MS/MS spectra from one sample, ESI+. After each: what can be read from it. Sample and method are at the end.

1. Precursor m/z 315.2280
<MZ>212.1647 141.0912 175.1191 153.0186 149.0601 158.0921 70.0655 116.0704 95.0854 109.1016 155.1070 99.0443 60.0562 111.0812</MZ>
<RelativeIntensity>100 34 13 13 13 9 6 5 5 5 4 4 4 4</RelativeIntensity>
Tentative composition C16H31N2O4+. Retention 134 s.
Fragment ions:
- m/z 70.0655 C4H8N+
- m/z 95.0854 C7H11+
- m/z 99.0443 C5H7O2+
- m/z 109.1016 C8H13+
- m/z 116.0704 C5H10NO2+ loss of C11H21NO2
- m/z 141.0912 C8H13O2+ loss of C8H18N2O2
- m/z 149.0601 C9H9O2+ loss of C7H22N2O2
- m/z 153.0186 C7H5O4+ loss of C9H26N2
- m/z 155.1070 C9H15O2+ loss of C7H16N2O2
- m/z 212.1647 C12H22NO2+ loss of C4H9NO2

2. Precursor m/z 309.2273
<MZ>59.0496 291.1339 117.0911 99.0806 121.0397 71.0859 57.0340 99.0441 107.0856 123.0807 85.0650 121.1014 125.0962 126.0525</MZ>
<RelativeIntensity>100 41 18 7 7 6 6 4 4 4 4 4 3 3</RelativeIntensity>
Ion C15H33O6+, likely [M+H]+ of C15H32O6; structure open. Retention 183 s.
Fragment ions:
- m/z 57.0340 C3H5O+
- m/z 59.0496 C3H7O+
- m/z 71.0859 C5H11+
- m/z 99.0441 C5H7O2+
- m/z 99.0806 C6H11O+
- m/z 107.0856 C8H11+
- m/z 117.0911 C6H13O2+ loss of C9H20O4

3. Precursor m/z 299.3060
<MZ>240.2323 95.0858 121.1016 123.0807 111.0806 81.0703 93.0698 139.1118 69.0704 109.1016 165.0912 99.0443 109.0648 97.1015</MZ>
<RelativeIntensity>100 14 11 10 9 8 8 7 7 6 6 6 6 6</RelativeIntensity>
Ion C18H39N2O+, likely [M]+ of C18H39N2O; structure open. Retention 263 s.
Possible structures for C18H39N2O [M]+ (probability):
- 3-(dodecanoylamino)propyl-trimethylazanium, CCCCCCCCCCCC(=O)NCCC[N+](C)(C)C (0.43)
- other (0.57)
Fragment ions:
- m/z 69.0704 C5H9+
- m/z 81.0703 C6H9+
- m/z 93.0698 C7H9+
- m/z 95.0858 C7H11+
- m/z 97.1015 C7H13+
- m/z 109.0648 C7H9O+ loss of C11H30N2
- m/z 109.1016 C8H13+ loss of C10H26N2O
- m/z 111.0806 C7H11O+ loss of C11H28N2
- m/z 121.1016 C9H13+ loss of C9H26N2O
- m/z 123.0807 C8H11O+ loss of C10H28N2
- m/z 139.1118 C9H15O+ loss of C9H24N2
- m/z 240.2323 C15H30NO+ loss of C3H9N

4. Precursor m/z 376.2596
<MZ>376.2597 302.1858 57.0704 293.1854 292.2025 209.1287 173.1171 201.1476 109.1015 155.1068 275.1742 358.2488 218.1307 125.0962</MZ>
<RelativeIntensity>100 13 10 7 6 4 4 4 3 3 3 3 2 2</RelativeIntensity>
Ion formula C21H34N3O3+; adduct and structure open. Retention 275 s.
Fragment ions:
- m/z 57.0704 C4H9+
- m/z 109.1015 C8H13+
- m/z 125.0962 C8H13O+
- m/z 155.1068 C9H15O2+
- m/z 173.1171 C9H17O3+
- m/z 209.1287 C11H17N2O2+ loss of C10H17NO
- m/z 218.1307 C14H18O2+•
- m/z 292.2025 C16H26N3O2+ loss of C5H8O
- m/z 293.1854 C16H25N2O3+ loss of C5H9N
- m/z 302.1858 C17H24N3O2+ loss of C4H10O
- m/z 358.2488 C21H32N3O2+ loss of H2O
- m/z 376.2597 C21H34N3O3+ (precursor)

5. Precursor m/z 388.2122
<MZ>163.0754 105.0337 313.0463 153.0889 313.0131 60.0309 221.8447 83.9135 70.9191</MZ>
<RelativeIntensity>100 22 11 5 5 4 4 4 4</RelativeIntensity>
Ion formula C22H30NO5+; adduct and structure open. Retention 328 s.
Fragment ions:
- m/z 105.0337 C7H5O+
- m/z 163.0754 C10H11O2+

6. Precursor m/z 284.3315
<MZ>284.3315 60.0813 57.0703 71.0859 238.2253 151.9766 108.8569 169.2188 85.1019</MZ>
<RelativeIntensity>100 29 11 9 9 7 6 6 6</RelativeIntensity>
Ion C19H42N+, likely [M]+ of C19H42N; structure open. Retention 335 s.
Possible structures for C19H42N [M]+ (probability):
- cetrimonium, CCCCCCCCCCCCCCCC[N+](C)(C)C (0.17)
- other (0.83)
Fragment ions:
- m/z 57.0703 C4H9+
- m/z 60.0813 C3H10N+
- m/z 71.0859 C5H11+
- m/z 85.1019 C6H13+ loss of C13H29N
- m/z 284.3315 C19H42N+ (precursor)

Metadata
Source: Homo sapiens
Mass spectrometer: Q Exactive
Material: skin swab
Study: Pharm vs Control Skin study
Repository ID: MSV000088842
